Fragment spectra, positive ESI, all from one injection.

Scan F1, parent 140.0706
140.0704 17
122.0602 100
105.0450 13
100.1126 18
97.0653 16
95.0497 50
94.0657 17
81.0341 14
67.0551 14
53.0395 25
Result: Ion C7H10NO2+, likely [M+H]+ of C7H9NO2; structure open. Confidence 0.94. Elutes at 66 s.
Ranked candidates for C7H9NO2 [M+H]+: 4-[amino(hydroxy)methyl]phenol, NC(O)c1ccc(O)cc1 (0.26); not listed (0.74)
Peaks: 140.0704 precursor; 122.0602 C7H8NO+; 97.0653 C6H9O+; 95.0497 C6H7O+; 94.0657 C6H8N+; 81.0341 C5H5O+; 67.0551 C5H7+; 53.0395 C4H5+

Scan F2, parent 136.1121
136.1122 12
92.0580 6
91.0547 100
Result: The ion is C9H14N+. Likely class: Benzene and substituted derivatives. Confidence 1.00. Elutes at 67 s.
Peaks: 136.1122 precursor; 91.0547 C7H7+

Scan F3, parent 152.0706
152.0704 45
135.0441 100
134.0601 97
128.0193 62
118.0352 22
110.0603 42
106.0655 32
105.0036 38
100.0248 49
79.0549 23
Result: The ion is C8H10NO2+. Confidence 0.99. Elutes at 67 s.
Peaks: 152.0704 precursor; 135.0441 C8H7O2+; 134.0601 C8H8NO+; 110.0603 C6H8NO+; 106.0655 C7H8N+; 79.0549 C6H7+

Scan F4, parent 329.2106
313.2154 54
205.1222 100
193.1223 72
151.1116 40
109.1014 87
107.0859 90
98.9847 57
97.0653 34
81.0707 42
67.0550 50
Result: The ion is C21H29O3+. Confidence 0.98. Elutes at 69 s.
Peaks: 205.1222 C13H17O2+; 193.1223 C12H17O2+; 151.1116 C10H15O+; 109.1014 C8H13+; 107.0859 C8H11+; 97.0653 C6H9O+; 81.0707 C6H9+; 67.0550 C5H7+

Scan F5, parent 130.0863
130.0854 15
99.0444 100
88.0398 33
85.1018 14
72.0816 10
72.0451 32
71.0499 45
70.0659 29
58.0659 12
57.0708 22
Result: Ion C6H12NO2+, likely [M+H]+ of C6H11NO2; structure open. Confidence 0.91. Elutes at 69 s.
Peaks: 130.0854 precursor; 99.0444 C5H7O2+; 88.0398 C3H6NO2+; 72.0816 C4H10N+; 72.0451 C3H6NO+; 71.0499 C4H7O+; 70.0659 C4H8N+; 58.0659 C3H8N+; 57.0708 C4H9+

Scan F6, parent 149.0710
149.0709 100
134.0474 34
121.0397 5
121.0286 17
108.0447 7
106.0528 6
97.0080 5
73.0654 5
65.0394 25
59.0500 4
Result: The ion is C8H9N2O+. Confidence 0.94. Elutes at 70 s.
Ranked candidates for C8H8N2O [M+H]+: 5-methoxybenzimidazole, COc1ccc2nc[nH]c2c1 (0.34); N-methyl-1,3-benzoxazol-2-amine, CNc1nc2ccccc2o1 (0.14); not listed (0.52)
Peaks: 149.0709 precursor; 134.0474 C7H6N2O+•; 121.0397 C6H5N2O+; 108.0447 C6H6NO+; 106.0528 C6H6N2+•; 65.0394 C5H5+

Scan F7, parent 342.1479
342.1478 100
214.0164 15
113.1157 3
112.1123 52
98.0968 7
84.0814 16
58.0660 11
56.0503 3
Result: Putatively Sulpiride (C15H23N3O4S, [M+H]+): c1cc(OC)c(C(=O)NCC2CCCN2CC)cc1S(N)(=O)=O. Class: Benzenoids > Benzene and substituted derivatives. Elutes at 71 s.
Peaks: 342.1478 precursor; 214.0164 C8H8NO4S+ from *C(=O)c1cc(S(N)(=O)=O)ccc1OC; 112.1123 C7H14N+ from *CC1CCCN1CC; 98.0968 C6H12N+ from *C1CCCN1CC; 84.0814 C5H10N+; 58.0660 C3H8N+; 56.0503 C3H6N+

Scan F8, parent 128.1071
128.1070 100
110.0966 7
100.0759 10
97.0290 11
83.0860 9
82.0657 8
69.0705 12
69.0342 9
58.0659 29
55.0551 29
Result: The ion is C7H14NO+. Confidence 0.99. Elutes at 73 s.
Peaks: 128.1070 precursor; 110.0966 C7H12N+; 100.0759 C5H10NO+; 83.0860 C6H11+; 82.0657 C5H8N+; 69.0705 C5H9+; 69.0342 C4H5O+; 58.0659 C3H8N+; 55.0551 C4H7+

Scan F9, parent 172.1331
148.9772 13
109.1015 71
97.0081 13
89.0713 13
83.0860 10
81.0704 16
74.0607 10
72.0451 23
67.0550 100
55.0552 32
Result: The ion is C9H18NO2+. Confidence 1.00. Elutes at 74 s.
Peaks: 109.1015 C8H13+; 83.0860 C6H11+; 81.0704 C6H9+; 67.0550 C5H7+; 55.0552 C4H7+

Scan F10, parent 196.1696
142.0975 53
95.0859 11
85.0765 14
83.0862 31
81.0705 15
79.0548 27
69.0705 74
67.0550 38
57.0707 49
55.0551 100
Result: The ion is C12H22NO+. Confidence 1.00. Elutes at 79 s.
Peaks: 95.0859 C7H11+; 83.0862 C6H11+; 81.0705 C6H9+; 79.0548 C6H7+; 69.0705 C5H9+; 67.0550 C5H7+; 57.0707 C4H9+; 55.0551 C4H7+

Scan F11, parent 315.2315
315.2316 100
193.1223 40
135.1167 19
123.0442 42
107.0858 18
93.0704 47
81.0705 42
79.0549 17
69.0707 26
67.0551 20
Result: Ion C21H31O2+, likely [M+H]+ of C21H30O2; structure open. Confidence 0.97. Elutes at 81 s.
Ranked candidates for C21H30O2 [M+H]+: delta9-Tetrahydrocannabinol, CCCCCc1cc(O)c2c(c1)OC(C)(C)C1CCC(C)=CC21 (0.16); Cannabidiol, C=C(C)C1CCC(C)=CC1c1c(O)cc(CCCCC)cc1O (0.14); C=C(C)C1CC(C)C=CC1c1c(O)cc(CCCCC)cc1O (0.04); C=C(C)C1CCC=C(C)C1c1c(O)cc(CCCCC)cc1O (0.04); not listed (0.62)
Peaks: 315.2316 precursor; 193.1223 C12H17O2+; 135.1167 C10H15+; 123.0442 C7H7O2+; 107.0858 C8H11+; 93.0704 C7H9+; 81.0705 C6H9+; 79.0549 C6H7+; 69.0707 C5H9+; 67.0551 C5H7+

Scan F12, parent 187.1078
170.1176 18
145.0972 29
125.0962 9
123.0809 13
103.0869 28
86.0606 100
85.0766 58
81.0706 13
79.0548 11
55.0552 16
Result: Ion C8H15N2O3+, likely [M+H]+ of C8H14N2O3; structure open. Confidence 0.93. Elutes at 82 s.
Ranked candidates for C8H14N2O3 [M+H]+: N-[2-(diacetylamino)ethyl]acetamide, CC(=O)NCCN(C(C)=O)C(C)=O (0.29); not listed (0.71)
Peaks: 145.0972 C6H13N2O2+; 103.0869 C4H11N2O+; 86.0606 C4H8NO+; 85.0766 C4H9N2+; 81.0706 C6H9+; 79.0548 C6H7+; 55.0552 C4H7+

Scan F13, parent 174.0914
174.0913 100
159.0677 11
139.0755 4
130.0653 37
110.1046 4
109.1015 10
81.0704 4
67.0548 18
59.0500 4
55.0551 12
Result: The ion is C11H12NO+. Confidence 0.93. Elutes at 84 s.
Peaks: 174.0913 precursor; 159.0677 C10H9NO+•; 130.0653 C9H8N+; 81.0704 C6H9+; 67.0548 C5H7+; 59.0500 C3H7O+; 55.0551 C4H7+

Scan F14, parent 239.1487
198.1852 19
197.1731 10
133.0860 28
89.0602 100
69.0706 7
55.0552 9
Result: Ion C10H23O6+, likely [M+H]+ of C10H22O6; structure open. Confidence 0.97. Elutes at 85 s.
Ranked candidates for C10H22O6 [M+H]+: pentaethylene glycol, OCCOCCOCCOCCOCCO (0.44); not listed (0.56)
Peaks: 133.0860 C6H13O3+; 89.0602 C4H9O2+; 69.0706 C5H9+; 55.0552 C4H7+

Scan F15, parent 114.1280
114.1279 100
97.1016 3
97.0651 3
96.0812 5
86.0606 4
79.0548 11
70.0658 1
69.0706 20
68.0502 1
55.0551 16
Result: The ion is C7H16N+. Confidence 1.00. Elutes at 94 s.
Peaks: 114.1279 precursor; 97.1016 C7H13+; 70.0658 C4H8N+; 69.0706 C5H9+; 55.0551 C4H7+

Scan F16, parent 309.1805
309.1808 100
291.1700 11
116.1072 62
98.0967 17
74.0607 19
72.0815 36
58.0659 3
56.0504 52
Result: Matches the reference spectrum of Diacetolol. Formula C16H24N2O4, ion [M+H]+, structure OC(CNC(C)C)COc1ccc(NC(C)=O)cc1C(C)=O. Elutes at 94 s.
Peaks: 309.1808 precursor; 291.1700 C16H23N2O3+; 116.1072 C6H14NO+ from *CC(O)CNC(C)C; 98.0967 C6H12N+; 74.0607 C3H8NO+; 72.0815 C4H10N+ from *CNC(C)C; 58.0659 C3H8N+; 56.0504 C3H6N+

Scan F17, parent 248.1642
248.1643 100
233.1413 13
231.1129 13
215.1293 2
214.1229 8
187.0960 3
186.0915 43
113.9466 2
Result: The ion is C15H22NO2+. Confidence 0.96. Elutes at 95 s.
Peaks: 248.1643 precursor; 233.1413 C14H19NO2+•; 214.1229 C14H16NO+; 186.0915 C12H12NO+

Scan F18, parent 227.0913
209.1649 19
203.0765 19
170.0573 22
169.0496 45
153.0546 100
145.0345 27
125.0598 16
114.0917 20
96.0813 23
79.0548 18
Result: Ion C11H15O5+, likely [M+H]+ of C11H14O5; structure open. Confidence 0.92. Elutes at 102 s.
Ranked candidates for C11H14O5 [M+H]+: 2,6-dimethoxy-1-acetonylquinol, COC1=CC(=O)C=C(OC)C1(O)CC(C)=O (0.46); not listed (0.54)
Peaks: 170.0573 C8H10O4+•; 169.0496 C8H9O4+; 153.0546 C8H9O3+; 125.0598 C7H9O2+; 79.0548 C6H7+

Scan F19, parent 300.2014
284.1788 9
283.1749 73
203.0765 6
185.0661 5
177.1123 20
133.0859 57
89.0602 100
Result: [M+NH4]+ of C12H26O7: Hexaethylene glycol, OCCOCCOCCOCCOCCOCCO. Likely class: Organooxygen compounds. Confidence 0.93. Elutes at 111 s.
Ranked candidates for C12H26O7 [M+NH4]+: Hexaethylene glycol, OCCOCCOCCOCCOCCOCCO (0.93); not listed (0.07)
Peaks: 283.1749 C12H27O7+; 185.0661 C5H13O7+; 133.0859 C6H13O3+ from *CCOCCOCCO; 89.0602 C4H9O2+ from *CCOCCO

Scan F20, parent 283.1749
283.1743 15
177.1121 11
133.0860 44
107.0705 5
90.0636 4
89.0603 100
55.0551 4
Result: C12H26O7, seen as [M+H]+. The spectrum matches Hexaethylene glycol, OCCOCCOCCOCCOCCOCCO (MSI level 2). Compound class: Organic oxygen compounds / Organooxygen compounds. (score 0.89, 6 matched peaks) Co-elutes with F19, which gives this ion as a fragment: possibly formed in the source. Elutes at 113 s.
Peaks: 283.1743 precursor; 177.1121 C8H17O4+ from *CCOCCOCCOCCO; 133.0860 C6H13O3+ from *CCOCCOCCO; 89.0603 C4H9O2+ from *CCOCCO

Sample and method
Species named by the depositors: Water
Sample metadata: material: river water passive sampler extract; method: pre-defined method, reversed-phase LC-HRMS
Repository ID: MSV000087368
